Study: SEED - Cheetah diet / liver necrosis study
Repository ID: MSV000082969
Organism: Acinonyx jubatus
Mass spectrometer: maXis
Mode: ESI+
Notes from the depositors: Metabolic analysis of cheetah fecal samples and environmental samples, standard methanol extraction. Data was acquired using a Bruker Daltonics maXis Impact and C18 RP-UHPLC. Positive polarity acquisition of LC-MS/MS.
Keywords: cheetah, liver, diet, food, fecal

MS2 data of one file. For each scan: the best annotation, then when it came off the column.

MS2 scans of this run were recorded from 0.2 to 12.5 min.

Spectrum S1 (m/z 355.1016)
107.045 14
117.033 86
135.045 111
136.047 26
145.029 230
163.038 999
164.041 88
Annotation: [M+H]+, C16H18O9, O=C(C=Cc1ccc(O)c(O)c1)OC1CC(O)(C(=O)O)CC(O)C1O, Chlorogenic Acid [level 2] Could also be Cryptochlorogenic acid (O=C(C=Cc1ccc(O)c(O)c1)OC1C(O)CC(O)(C(=O)O)CC1O). Class: Organooxygen compounds. Observed at 75 s.
Peak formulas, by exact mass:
  163.038: C9H7O3+
  145.029: C9H5O2+
  117.033: C8H5O+

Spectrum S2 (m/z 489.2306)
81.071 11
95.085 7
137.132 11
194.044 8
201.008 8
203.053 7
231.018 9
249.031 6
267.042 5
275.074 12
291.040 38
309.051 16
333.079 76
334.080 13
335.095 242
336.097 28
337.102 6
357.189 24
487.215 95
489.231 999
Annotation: Likely formula C21H38O11 ([M+Na]+, ion C21H38NaO11+). (p = 0.95). Observed at 196 s.
Peak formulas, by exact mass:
  489.231: precursor
  357.189: C16H30NaO7+
  335.095: C11H20NaO10+
  333.079: C11H18NaO10+
  275.074: C9H16NaO8+
  137.132: C10H17+
  81.071: C6H9+

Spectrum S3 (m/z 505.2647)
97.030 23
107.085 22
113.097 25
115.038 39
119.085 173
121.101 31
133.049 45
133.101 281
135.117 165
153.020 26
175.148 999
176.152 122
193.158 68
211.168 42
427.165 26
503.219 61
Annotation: The ion is C24H41O11+. (p = 0.98). Observed at 200 s.
Peak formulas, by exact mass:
  193.158: C13H21O+
  175.148: C13H19+
  135.117: C10H15+
  133.101: C10H13+
  133.049: C5H9O4+
  119.085: C9H11+

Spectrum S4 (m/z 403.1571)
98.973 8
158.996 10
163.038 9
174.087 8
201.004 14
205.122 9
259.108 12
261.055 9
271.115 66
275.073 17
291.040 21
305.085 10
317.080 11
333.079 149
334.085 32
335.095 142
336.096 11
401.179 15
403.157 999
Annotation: Likely formula C16H28O10 ([M+Na]+, ion C16H28NaO10+). (p = 0.91). Observed at 155 s.
Possible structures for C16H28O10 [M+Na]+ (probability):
  C=CC(C)(C)OC1OC(COC2OCC(O)C(O)C2O)C(O)C(O)C1O (in silico) 5%
  Pentose-Hexose + C5H9, CC(C)=CCOC1OC(COC2OCC(O)C(O)C2O)C(O)C(O)C1O 4%
  C=CC(C)(C)OC1OC(COC2OCC(O)(CO)C2O)C(O)C(O)C1O 4%
  Prenyl apiosyl-(1->6)-glucoside, CC(C)=CCOC1OC(COC2OCC(O)(CO)C2O)C(O)C(O)C1O 3%
  not listed 84%
Peak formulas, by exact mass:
  403.157: precursor
  335.095: C11H20NaO10+ loss of C5H8
  333.079: C11H18NaO10+ loss of C5H10
  305.085: C10H18NaO9+ loss of C6H10O
  275.073: C9H16NaO8+
  271.115: C11H20NaO6+
  205.122: C13H17O2+
  201.004: C7H5O7+

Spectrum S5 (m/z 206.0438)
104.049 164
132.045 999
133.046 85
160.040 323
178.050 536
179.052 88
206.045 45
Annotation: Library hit: xanthurenic acid; C10H7NO4; [M+H]+; O=C(O)c1cc(O)c2cccc(O)c2n1. (Organoheterocyclic compounds / Quinolines and derivatives). Observed at 101 s.
Peak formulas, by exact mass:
  206.045: precursor
  178.050: C9H8NO3+ loss of CO
  160.040: C9H6NO2+ loss of CH2O2
  132.045: C8H6NO+ loss of C2H2O3
  104.049: C7H6N+

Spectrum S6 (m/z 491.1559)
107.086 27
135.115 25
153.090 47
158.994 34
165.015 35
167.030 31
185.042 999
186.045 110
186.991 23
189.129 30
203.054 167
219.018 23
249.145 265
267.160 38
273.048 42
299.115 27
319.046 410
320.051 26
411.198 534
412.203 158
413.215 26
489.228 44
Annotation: Likely formula C19H32O11S ([M+Na]+, ion C19H32NaO11S+). (p = 0.95). Observed at 178 s.
Peak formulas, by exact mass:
  411.198: C19H32NaO8+ loss of SO3
  319.046: C10H16NaO8S+
  153.090: C9H13O2+
